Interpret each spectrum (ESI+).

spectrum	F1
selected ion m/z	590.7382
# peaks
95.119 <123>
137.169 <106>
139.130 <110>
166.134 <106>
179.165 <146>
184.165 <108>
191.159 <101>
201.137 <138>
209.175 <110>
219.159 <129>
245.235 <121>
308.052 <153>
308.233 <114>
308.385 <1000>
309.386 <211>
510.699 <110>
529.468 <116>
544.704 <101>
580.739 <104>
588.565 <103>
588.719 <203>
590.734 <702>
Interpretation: No confident match or formula. Eluted at 11.8 min.

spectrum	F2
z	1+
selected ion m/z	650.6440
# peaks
123.119 <101>
133.107 <105>
211.207 <135>
223.125 <89>
252.267 <123> "C17H34N+"
252.799 <102>
258.066 <115>
264.269 <1000> "C18H34N+"
265.266 <161>
277.214 <99> "C18H29O2+"
282.280 <286> "C18H36NO+"
292.298 <112> "C20H38N+"
322.353 <89>
480.502 <105>
482.541 <122>
525.195 <99>
588.432 <101>
588.502 <99>
647.440 <174>
647.670 <122>
648.488 <200>
648.551 <94>
Interpretation: Cer 18:1;O2/24:0, C42H83NO3, [M+H]+; ceramide by its class-specific fragments. Double-bond positions are not determined. Eluted at 10.2 min.

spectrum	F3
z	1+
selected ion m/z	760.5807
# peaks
81.960 <120>
121.066 <97> "C8H9O+"
124.032 <103>
184.074 <1000> "C5H15NO4P+"
185.076 <168>
185.098 <90>
216.099 <94> "C6H19NO5P+"
256.729 <89>
285.257 <79> "C21H33+"
293.235 <89>
323.249 <92>
327.207 <92> "C18H32O3P+"
347.204 <95>
406.209 <97>
437.189 <223>
438.189 <84>
595.126 <103>
636.496 <111> "C34H71NO7P+"
649.140 <86>
679.815 <86>
699.852 <89>
699.899 <81>
Interpretation: Lipid: PC 34:1 (C42H82NO8P, [M+H]+). Eluted at 5.7 min.

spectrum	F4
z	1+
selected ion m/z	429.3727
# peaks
98.110 <102>
109.100 <110> "C8H13+"
116.057 <93>
123.126 <91>
124.082 <102>
135.079 <135> "C9H11O+"
139.073 <90>
145.067 <95>
163.124 <149>
165.091 <1000> "C10H13O2+"
166.093 <164>
167.072 <118>
167.101 <113>
175.110 <155>
191.108 <169>
193.092 <91>
205.123 <127> "C13H17O2+"
219.137 <186> "C14H19O2+"
220.133 <107>
233.151 <167>
318.258 <91>
396.358 <98>
Interpretation: The ion is C29H49O2+. Eluted at 10.0 min.

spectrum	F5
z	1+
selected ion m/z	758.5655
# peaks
104.121 <122>
126.854 <110>
138.088 <124>
184.073 <1000> "C5H15NO4P+"
184.106 <149>
185.076 <140>
200.968 <108>
204.089 <124>
243.130 <154>
293.115 <166>
425.264 <108> "C20H42O7P+"
499.304 <129> "C26H46NO6P+•"
502.957 <117>
518.187 <120>
525.088 <122>
541.290 <113>
544.221 <113>
585.937 <138>
586.799 <115>
647.307 <120>
676.180 <113>
758.560 <237> "precursor"
Interpretation: Fragments are those of a phosphatidylcholine. Mass fits PC 34:2, C42H80NO8P, as [M+H]+. Sum composition; the individual chains are not resolved. Eluted at 4.6 min.

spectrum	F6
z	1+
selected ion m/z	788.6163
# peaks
80.905 <71>
104.103 <128>
181.208 <76>
184.074 <1000> "C5H15NO4P+"
184.118 <78>
185.078 <72>
186.081 <71>
214.918 <69>
249.249 <69>
331.279 <66>
339.294 <60>
340.294 <69>
352.297 <66> "C18H43NO3P+"
468.806 <68>
476.919 <60>
515.708 <84>
603.892 <76>
605.542 <102>
609.768 <68>
643.416 <66>
726.500 <65>
762.538 <64>
Interpretation: Lipid: PC 36:1 (C44H86NO8P, [M+H]+). Only the total of carbons and double bonds is known. Eluted at 13.4 min.

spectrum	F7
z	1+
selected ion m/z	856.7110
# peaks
91.868 <93>
124.997 <77>
154.028 <105>
183.837 <107>
184.073 <1000> "C5H15NO4P+"
185.078 <93>
186.067 <77>
186.086 <85>
204.092 <78>
283.017 <159>
339.227 <87> "C16H36O5P+"
421.290 <93>
433.184 <85>
569.233 <77>
577.541 <91>
594.985 <75>
619.336 <75>
673.476 <75>
760.699 <84>
772.521 <75>
839.561 <75>
854.699 <110>
Interpretation: ether phosphatidylcholine; PC O-42:2; C50H98NO7P; [M+H]+. Eluted at 8.4 min.

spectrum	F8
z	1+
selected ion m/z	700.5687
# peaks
85.900 <102>
93.071 <84> "C7H9+"
121.105 <77>
127.148 <81> "C9H19+"
129.083 <90>
173.137 <84>
252.273 <165>
256.269 <91>
264.268 <1000> "C18H34N+"
265.270 <291>
282.272 <235>
357.261 <81> "C20H37O5+"
364.304 <84> "C19H42NO5+"
421.359 <79>
490.493 <150>
502.502 <272>
504.518 <82>
520.508 <404> "C34H66NO2+"
521.501 <114>
522.521 <99> "C34H68NO2+"
682.572 <136>
683.567 <98>
Interpretation: hexosylceramide; HexCer 18:1;O2/16:0; C40H77NO8; [M+H]+. Eluted at 9.8 min.

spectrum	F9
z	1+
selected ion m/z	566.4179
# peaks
105.073 <84>
124.014 <139>
136.061 <103> "C4H10NO4+"
155.008 <203>
183.062 <82>
198.060 <89>
212.155 <78>
216.057 <77>
254.305 <132>
268.300 <80> "C18H38N+"
279.099 <110> "C11H20O6P+"
289.144 <95>
302.137 <76>
351.353 <89>
387.394 <77>
394.403 <91> "C26H52NO+"
405.212 <82>
417.276 <81>
425.401 <1000> "C27H53O3+"
425.502 <91>
426.404 <182>
426.475 <85>
Interpretation: Level 3: LPE 24:0 | C29H60NO7P | [M+H]+. Eluted at 9.0 min.

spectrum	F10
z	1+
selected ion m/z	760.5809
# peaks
83.991 <127>
157.000 <106> "C5H3NO5+•"
179.856 <130>
183.942 <92>
184.073 <1000> "C5H15NO4P+"
185.078 <199>
239.154 <108>
312.160 <94> "C19H22NO3+"
313.182 <106>
316.176 <122>
374.941 <90>
378.982 <108>
399.017 <100>
407.018 <102>
434.189 <108>
437.185 <100>
499.291 <110>
504.301 <106>
564.292 <98>
716.125 <106>
732.856 <106>
758.584 <137>
Interpretation: Fragments are those of a phosphatidylcholine. Mass fits PC 34:1, C42H82NO8P, as [M+H]+. Sum composition; the individual chains are not resolved. Eluted at 4.6 min.

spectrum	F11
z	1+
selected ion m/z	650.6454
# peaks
145.057 <51>
197.124 <52>
216.149 <56>
252.269 <110> "C17H34N+"
253.273 <105>
260.996 <50>
264.007 <57>
264.185 <60>
264.268 <1000> "C18H34N+"
265.270 <284>
265.321 <52>
277.756 <50>
282.278 <174> "C18H36NO+"
283.295 <92>
312.332 <54>
339.288 <54> "C21H39O3+"
368.395 <58>
451.376 <53>
538.589 <53> "C36H76NO+"
614.622 <58> "C42H80NO+ (2 H2O lost)"
633.596 <52>
633.666 <55>
Interpretation: Level 3: Cer 18:1;O2/24:0 | C42H83NO3 | [M+H]+. Double-bond positions are not determined. Eluted at 10.6 min.

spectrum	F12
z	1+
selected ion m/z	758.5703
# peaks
121.063 <161>
126.001 <94>
134.138 <125>
138.088 <84>
139.087 <80>
184.072 <1000> "C9H12O4+•"
185.078 <318>
186.173 <108>
264.265 <92>
367.146 <84>
486.297 <100> "C25H45NO6P+"
502.343 <96>
507.860 <86>
551.998 <84>
553.484 <92> "C34H65O5+"
554.912 <120>
622.035 <112>
665.986 <118>
670.477 <98> "C37H69NO7P+ (C5H12O lost)"
682.803 <118>
739.933 <84>
755.494 <82>
Interpretation: [M+H]+ of PC 34:2, C42H80NO8P (rule-based lipid annotation). Only the total of carbons and double bonds is known. Eluted at 13.5 min.

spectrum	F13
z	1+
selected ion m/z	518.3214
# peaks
77.959 <32>
104.106 <140>
105.112 <33>
125.003 <62>
146.980 <207>
149.032 <32>
155.839 <38>
156.085 <28>
166.063 <35>
167.083 <29>
183.795 <36>
184.073 <1000>
258.110 <36>
261.153 <30>
303.178 <31>
313.274 <141> "C19H37O3+"
337.841 <28>
339.292 <50>
367.264 <29>
459.240 <145>
460.245 <67>
504.331 <33>
Interpretation: The ion is C24H50NNaO7P+. Class: Glycerophospholipids. Eluted at 6.2 min.

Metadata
Organism listed for the study: Pseudomonas aeruginosa group
MS platform: maXis
Health: cystic fibrosis
Setting: pH 5
Material: sputum culture in artificial CF medium
Project: WinCF pH Experiments
